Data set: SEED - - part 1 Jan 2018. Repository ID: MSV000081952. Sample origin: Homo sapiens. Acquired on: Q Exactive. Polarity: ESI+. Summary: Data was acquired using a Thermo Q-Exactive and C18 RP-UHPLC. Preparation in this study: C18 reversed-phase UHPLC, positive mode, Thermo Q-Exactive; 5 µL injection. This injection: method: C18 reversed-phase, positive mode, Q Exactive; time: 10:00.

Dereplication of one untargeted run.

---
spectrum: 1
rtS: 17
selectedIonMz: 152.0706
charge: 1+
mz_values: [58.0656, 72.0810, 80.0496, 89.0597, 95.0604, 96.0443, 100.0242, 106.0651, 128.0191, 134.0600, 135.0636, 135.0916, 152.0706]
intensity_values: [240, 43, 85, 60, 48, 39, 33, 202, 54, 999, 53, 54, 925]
label: [null, null, "C5H6N+ (C3H4O2 lost)", null, null, null, null, "C7H8N+ (CH2O2 lost)", null, "C8H8NO+ (H2O lost)", null, null, "C8H10NO2+ (precursor)"]
Annotation: The ion is C8H10NO2+.

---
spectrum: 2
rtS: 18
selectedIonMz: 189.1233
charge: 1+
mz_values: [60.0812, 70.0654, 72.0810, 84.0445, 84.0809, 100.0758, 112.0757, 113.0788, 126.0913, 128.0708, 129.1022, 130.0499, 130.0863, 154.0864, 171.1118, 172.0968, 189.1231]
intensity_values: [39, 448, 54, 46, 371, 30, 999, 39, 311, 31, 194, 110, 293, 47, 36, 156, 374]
label: [null, "C4H8N+", "C4H10N+", "C4H6NO+", "C5H10N+", null, "C6H10NO+ (C2H7NO2 lost)", null, "C7H12NO+ (CH5NO2 lost)", null, "C6H13N2O+ (C2H4O2 lost)", "C5H8NO3+ (C3H9N lost)", "C6H12NO2+ (C2H5NO lost)", "C8H12NO2+ (H2O + NH3 lost)", null, "C8H14NO3+ (NH3 lost)", "C8H17N2O3+ (precursor)"]
Annotation: Ion C8H17N2O3+, likely [M+H]+ of C8H16N2O3; structure open.
Possible structures for C8H16N2O3 [M+H]+ (probability): CC(=O)NCCCC(N)CC(=O)O (30%); N-alpha-acetyllysine, CC(=O)NC(CCCCN)C(=O)O (11%); something else (59%)

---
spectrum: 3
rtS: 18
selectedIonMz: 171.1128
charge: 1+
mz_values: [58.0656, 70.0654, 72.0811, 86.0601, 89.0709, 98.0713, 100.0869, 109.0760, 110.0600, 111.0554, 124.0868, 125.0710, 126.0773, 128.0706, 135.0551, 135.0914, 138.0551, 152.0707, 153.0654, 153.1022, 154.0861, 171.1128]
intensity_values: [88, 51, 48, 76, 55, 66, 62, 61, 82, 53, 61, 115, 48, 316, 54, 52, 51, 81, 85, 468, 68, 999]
label: ["C3H8N+", "C4H8N+", "C4H10N+ (C4H5NO2 lost)", "C4H8NO+ (C4H7NO lost)", "C3H9N2O+ (C5H6O lost)", null, null, "C6H9N2+ (C2H6O2 lost)", "C6H8NO+ (C2H7NO lost)", "C5H7N2O+ (C3H8O lost)", null, "C6H9N2O+ (C2H6O lost)", null, "C6H10NO2+ (C2H5N lost)", null, "C8H11N2+ (2 H2O lost)", null, null, null, "C8H13N2O+ (H2O lost)", "C8H12NO2+ (NH3 lost)", "C8H15N2O2+ (precursor)"]
Annotation: The ion is C8H15N2O2+.

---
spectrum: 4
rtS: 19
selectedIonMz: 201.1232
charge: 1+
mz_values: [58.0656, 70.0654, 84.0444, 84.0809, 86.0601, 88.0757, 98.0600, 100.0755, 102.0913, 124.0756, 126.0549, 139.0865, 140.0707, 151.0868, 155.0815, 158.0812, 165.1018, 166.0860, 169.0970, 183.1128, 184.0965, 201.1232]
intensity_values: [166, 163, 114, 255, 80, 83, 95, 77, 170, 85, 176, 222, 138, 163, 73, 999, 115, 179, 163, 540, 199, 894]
label: ["C3H8N+", "C4H8N+", "C4H6NO+", "C5H10N+", "C4H8NO+", "C4H10NO+", "C5H8NO+", "C5H10NO+", "C5H12NO+ (C4H5NO2 lost)", "C7H10NO+ (C2H7NO2 lost)", "C6H8NO2+ (C3H9NO lost)", "C7H11N2O+ (C2H6O2 lost)", "C7H10NO2+ (C2H7NO lost)", "C8H11N2O+ (CH6O2 lost)", "C7H11N2O2+ (C2H6O lost)", "C7H12NO3+ (C2H5N lost)", "C9H13N2O+ (2 H2O lost)", "C9H12NO2+ (H2O + NH3 lost)", "C8H13N2O2+ (CH4O lost)", "C9H15N2O2+ (H2O lost)", "C9H14NO3+ (NH3 lost)", "C9H17N2O3+ (precursor)"]
Annotation: The ion is C9H17N2O3+.

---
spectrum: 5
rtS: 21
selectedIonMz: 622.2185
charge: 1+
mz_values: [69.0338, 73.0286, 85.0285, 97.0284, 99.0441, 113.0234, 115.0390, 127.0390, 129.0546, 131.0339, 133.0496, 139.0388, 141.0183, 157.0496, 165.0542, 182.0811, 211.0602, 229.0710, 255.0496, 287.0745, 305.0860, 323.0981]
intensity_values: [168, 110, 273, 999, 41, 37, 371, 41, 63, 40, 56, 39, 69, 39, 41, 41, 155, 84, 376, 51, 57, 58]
label: ["C4H5O+", "C3H5O2+", "C4H5O2+", "C5H5O2+", "C5H7O2+", null, "C5H7O3+", "C6H7O3+", "C6H9O3+", "C5H7O4+", "C5H9O4+", null, "C6H5O4+", null, "C9H9O3+", "C9H12NO3+", "C10H11O5+", "C10H13O6+", "C11H11O7+", null, "C12H17O9+", "C12H19O10+"]
Annotation: Ion C22H40NO19+, likely [M+NH4]+ of C22H36O19; structure open. Class: Organooxygen compounds.

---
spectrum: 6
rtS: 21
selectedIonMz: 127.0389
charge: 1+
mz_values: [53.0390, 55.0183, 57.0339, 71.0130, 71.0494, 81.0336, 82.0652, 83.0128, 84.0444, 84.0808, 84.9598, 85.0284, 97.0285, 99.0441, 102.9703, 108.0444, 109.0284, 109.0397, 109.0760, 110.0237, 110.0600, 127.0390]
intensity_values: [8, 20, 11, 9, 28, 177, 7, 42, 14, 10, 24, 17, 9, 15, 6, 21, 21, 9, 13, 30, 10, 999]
label: ["C4H5+ (C2H2O3 lost)", "C3H3O+ (C3H4O2 lost)", "C3H5O+ (C3H2O2 lost)", "C3H3O2+ (C3H4O lost)", "C4H7O+ (C2O2 lost)", "C5H5O+ (CH2O2 lost)", null, "C4H3O2+ (C2H4O lost)", null, null, null, "C4H5O2+ (C2H2O lost)", "C5H5O2+ (CH2O lost)", "C5H7O2+ (CO lost)", null, null, "C6H5O2+ (H2O lost)", null, null, null, null, "C6H7O3+ (precursor)"]
Annotation: The ion is C6H7O3+. Class: Pyrans.

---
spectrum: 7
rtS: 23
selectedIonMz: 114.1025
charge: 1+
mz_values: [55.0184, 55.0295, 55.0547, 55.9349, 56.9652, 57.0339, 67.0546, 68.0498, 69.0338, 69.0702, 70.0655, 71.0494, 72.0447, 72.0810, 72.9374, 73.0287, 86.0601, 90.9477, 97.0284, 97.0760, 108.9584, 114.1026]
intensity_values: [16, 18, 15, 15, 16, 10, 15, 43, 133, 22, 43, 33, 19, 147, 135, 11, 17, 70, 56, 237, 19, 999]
label: [null, "C2H3N2+ (C3H9N lost)", "C4H7+ (CH5N3 lost)", null, null, null, null, "C4H6N+ (CH6N2 lost)", null, null, "C4H8N+ (CH4N2 lost)", null, null, "C4H10N+ (CH2N2 lost)", null, null, null, null, null, "C5H9N2+ (NH3 lost)", null, "C5H12N3+ (precursor)"]
Annotation: The ion is C5H12N3+. This ion alone may not settle the call.

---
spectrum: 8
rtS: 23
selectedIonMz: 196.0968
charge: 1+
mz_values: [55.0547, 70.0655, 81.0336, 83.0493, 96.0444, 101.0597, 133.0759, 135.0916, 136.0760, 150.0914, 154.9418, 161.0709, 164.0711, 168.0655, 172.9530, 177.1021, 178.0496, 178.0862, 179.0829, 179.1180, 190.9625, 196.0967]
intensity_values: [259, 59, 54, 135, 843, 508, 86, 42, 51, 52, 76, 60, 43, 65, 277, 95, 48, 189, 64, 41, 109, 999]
label: ["C4H7+", "C4H8N+", "C5H5O+", "C5H7O+", "C5H6NO+", "C5H9O2+ (C5H5NO lost)", null, null, "C8H10NO+ (C2H4O2 lost)", "C9H12NO+ (CH2O2 lost)", null, null, "C9H10NO2+ (CH4O lost)", "C8H10NO3+ (C2H4 lost)", null, null, null, "C10H12NO2+ (H2O lost)", null, null, null, "C10H14NO3+ (precursor)"]
Annotation: The ion is C10H14NO3+.

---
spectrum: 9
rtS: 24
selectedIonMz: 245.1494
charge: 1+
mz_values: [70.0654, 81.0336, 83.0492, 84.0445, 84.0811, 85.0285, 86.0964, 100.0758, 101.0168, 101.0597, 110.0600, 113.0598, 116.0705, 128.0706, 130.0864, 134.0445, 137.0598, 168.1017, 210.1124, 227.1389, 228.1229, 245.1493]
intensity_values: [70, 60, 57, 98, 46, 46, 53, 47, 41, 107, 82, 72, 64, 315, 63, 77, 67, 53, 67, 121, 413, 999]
label: ["C4H8N+", "C5H5O+", "C5H7O+", "C4H6NO+", "C5H10N+", "C4H5O2+", "C5H12N+", "C5H10NO+", null, "C5H9O2+", "C6H8NO+", "C6H9O2+", "C5H10NO2+", "C6H10NO2+", "C6H12NO2+", "C4H8NO4+", "C8H9O2+", "C9H14NO2+ (C2H7NO2 lost)", "C11H16NO3+ (H2O + NH3 lost)", "C11H19N2O3+ (H2O lost)", "C11H18NO4+ (NH3 lost)", "C11H21N2O4+ (precursor)"]
Annotation: The ion is C11H21N2O4+.

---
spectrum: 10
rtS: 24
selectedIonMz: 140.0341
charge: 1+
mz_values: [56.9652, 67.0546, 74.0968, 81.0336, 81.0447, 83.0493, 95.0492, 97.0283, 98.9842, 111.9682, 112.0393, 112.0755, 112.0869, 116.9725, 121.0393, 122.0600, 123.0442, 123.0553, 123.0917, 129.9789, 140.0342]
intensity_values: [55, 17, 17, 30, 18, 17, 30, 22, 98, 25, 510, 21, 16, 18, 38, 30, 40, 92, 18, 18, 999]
label: [null, null, null, "C5H5O+ (CHNO2 lost)", null, null, null, "C5H5O2+ (HNCO lost)", null, null, "C5H6NO2+ (CO lost)", null, null, null, null, null, null, null, null, null, "C6H6NO3+ (precursor)"]
Annotation: Ion C6H6NO3+, likely [M+H]+ of C6H5NO3; structure open.

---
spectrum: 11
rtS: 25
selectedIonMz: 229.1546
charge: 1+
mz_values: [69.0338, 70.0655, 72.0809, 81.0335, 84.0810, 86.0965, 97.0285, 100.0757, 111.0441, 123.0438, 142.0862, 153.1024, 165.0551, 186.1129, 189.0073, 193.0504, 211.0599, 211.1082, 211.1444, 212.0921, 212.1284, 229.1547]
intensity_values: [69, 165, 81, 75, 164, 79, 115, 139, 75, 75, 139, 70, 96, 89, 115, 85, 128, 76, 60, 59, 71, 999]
label: ["C4H5O+", "C4H8N+", "C4H10N+", "C5H5O+", "C5H10N+", "C5H12N+", "C5H5O2+", "C5H10NO+", "C6H7O2+", "C7H7O2+", "C7H12NO2+ (C4H9NO lost)", "C8H13N2O+ (C3H8O2 lost)", null, "C9H16NO3+ (C2H5N lost)", null, null, null, null, "C11H19N2O2+ (H2O lost)", null, "C11H18NO3+ (NH3 lost)", "C11H21N2O3+ (precursor)"]
Annotation: Ion C11H21N2O3+, likely [M+H]+ of C11H20N2O3; structure open.

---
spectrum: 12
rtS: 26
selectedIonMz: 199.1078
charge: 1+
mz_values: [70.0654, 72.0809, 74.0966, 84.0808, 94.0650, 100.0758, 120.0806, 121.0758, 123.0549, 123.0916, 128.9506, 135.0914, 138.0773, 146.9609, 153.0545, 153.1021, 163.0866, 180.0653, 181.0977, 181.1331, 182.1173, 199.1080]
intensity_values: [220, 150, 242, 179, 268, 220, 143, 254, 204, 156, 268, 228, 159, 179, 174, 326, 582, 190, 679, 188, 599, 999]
label: ["C4H8N+", "C4H10N+", "C4H12N+", "C5H10N+", "C6H8N+", "C5H10NO+ (C4H5NO2 lost)", "C8H10N+ (CH5NO3 lost)", "C7H9N2+ (C2H6O3 lost)", "C6H7N2O+ (C3H8O2 lost)", "C7H11N2+ (C2H4O3 lost)", null, "C8H11N2+ (CH2O2 + H2O lost)", null, null, "C8H9O3+ (CH6N2 lost)", "C8H13N2O+ (CH2O2 lost)", "C9H11N2O+ (2 H2O lost)", null, "C9H13N2O2+ (H2O lost)", null, null, "C9H15N2O3+ (precursor)"]
Annotation: The ion is C9H15N2O3+.
